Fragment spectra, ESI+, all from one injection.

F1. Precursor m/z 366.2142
INTENSE (over 33%) at m/z 110.0718 [C5H8N3+], 223.1561 [C11H19N4O+], 178.1344 [C10H16N3+].
MODERATE (8 to 33%) at m/z 251.1514 [C12H19N4O2+], 224.1582, 120.0809 [C8H10N+], 206.1297 [C11H16N3O+].
FAINT (up to 8%) at m/z 111.0741, 116.0707 [C5H10NO2+], 138.0671 [C6H8N3O+].
Assignment: Ion C17H28N5O4+, likely [M+H]+ of C17H27N5O4; structure open. Retention 1.1 min.
Structure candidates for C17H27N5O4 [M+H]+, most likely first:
- CC(C)CC(NC(=O)C(N)Cc1cnc[nH]1)C(=O)N1CCCC1C(=O)O 0.44
- CCC(C)C(NC(=O)C(N)Cc1cnc[nH]1)C(=O)N1CCCC1C(=O)O 0.16
- other 0.40

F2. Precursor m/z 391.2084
INTENSE (over 33%) at m/z 230.1396 [C11H20NO4+], 307.1664 [C16H23N2O4+].
MODERATE (8 to 33%) at m/z 355.1877 [C17H27N2O6+], 212.1292 [C11H18NO3+], 231.1425, 164.1078 [C10H14NO+], 116.0709 [C5H10NO2+], 84.0453 [C4H6NO+], 86.0972 [C5H12N+], 309.1817 [C16H25N2O4+].
Assignment: Ion C17H31N2O8+, likely [M+H]+ of C17H30N2O8; structure open. Class: Carboxylic acids and derivatives. Retention 1.1 min.
Structure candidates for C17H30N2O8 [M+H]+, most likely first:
- CC(C)CC(NCC(=O)C(O)C(O)C(O)CO)C(=O)N1CCCC1C(=O)O (in silico) 0.15
- other 0.85

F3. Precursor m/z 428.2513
INTENSE (over 33%) at m/z 244.1301 [C10H18N3O4+], 147.0771 [C5H11N2O3+].
MODERATE (8 to 33%) at m/z 130.0507 [C5H8NO3+], 245.1333, 70.0663 [C4H8N+], 157.1340 [C8H17N2O+], 86.0970 [C5H12N+], 227.1040 [C10H15N2O4+].
FAINT (up to 8%) at m/z 148.0801, 129.1016.
Assignment: Ion C19H34N5O6+, likely [M+H]+ of C19H33N5O6; structure open. Retention 1.0 min.
Structure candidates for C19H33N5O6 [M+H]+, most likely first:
- CCC(C)C(NC(=O)C(C)N)C(=O)N1CCCC1C(=O)NC(CCC(N)=O)C(=O)O (in silico) 0.13
- CC(C)CC(NC(=O)C(C)N)C(=O)N1CCCC1C(=O)NC(CCC(N)=O)C(=O)O (in silico) 0.08
- other 0.79

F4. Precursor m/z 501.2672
INTENSE (over 33%) at m/z 171.0773 [C7H11N2O3+], 373.2092 [C16H29N4O6+], 284.1616 [C13H22N3O4+].
MODERATE (8 to 33%) at m/z 143.0822 [C6H11N2O2+], 86.0972 [C5H12N+], 256.1672 [C12H22N3O3+], 129.1027 [C6H13N2O+], 143.1182 [C7H15N2O+], 86.0612 [C4H8NO+], 203.1402 [C9H19N2O3+].
Assignment: Ion C21H37N6O8+, likely [M+H]+ of C21H36N6O8; structure open. Class: Carboxylic acids and derivatives. Retention 1.1 min.
Structure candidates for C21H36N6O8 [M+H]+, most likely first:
- CCC(C)C(NC(=O)CNC(=O)C1CC(O)CN1C(=O)C(C)NC(=O)CN)C(=O)NC(C)C(=O)O (in silico) 0.11
- other 0.89

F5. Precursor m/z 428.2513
INTENSE (over 33%) at m/z 244.1303 [C10H18N3O4+], 147.0771 [C5H11N2O3+].
MODERATE (8 to 33%) at m/z 157.1341 [C8H17N2O+], 130.0502 [C5H8NO3+], 245.1335, 86.0976 [C5H12N+], 227.1042 [C10H15N2O4+], 70.0667.
FAINT (up to 8%) at m/z 129.1035, 148.0798.
Assignment: Ion C19H34N5O6+, likely [M+H]+ of C19H33N5O6; structure open. Retention 1.0 min.
Structure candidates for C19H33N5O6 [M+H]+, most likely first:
- CCC(C)C(NC(=O)C(C)N)C(=O)N1CCCC1C(=O)NC(CCC(N)=O)C(=O)O (in silico) 0.10
- CC(C)CC(NC(=O)C(C)N)C(=O)N1CCCC1C(=O)NC(CCC(N)=O)C(=O)O (in silico) 0.07
- other 0.83

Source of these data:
Organism: Bacteroides thetaiotaomicron
Mass spectrometer: impact HD
This injection: time: 48 h; treatment: reference chemical compound mix; material: bacterial culture; extract: methanol-water (1:1); setting: anaerobic; strain: VPI-5482; medium: diluted BHI
Data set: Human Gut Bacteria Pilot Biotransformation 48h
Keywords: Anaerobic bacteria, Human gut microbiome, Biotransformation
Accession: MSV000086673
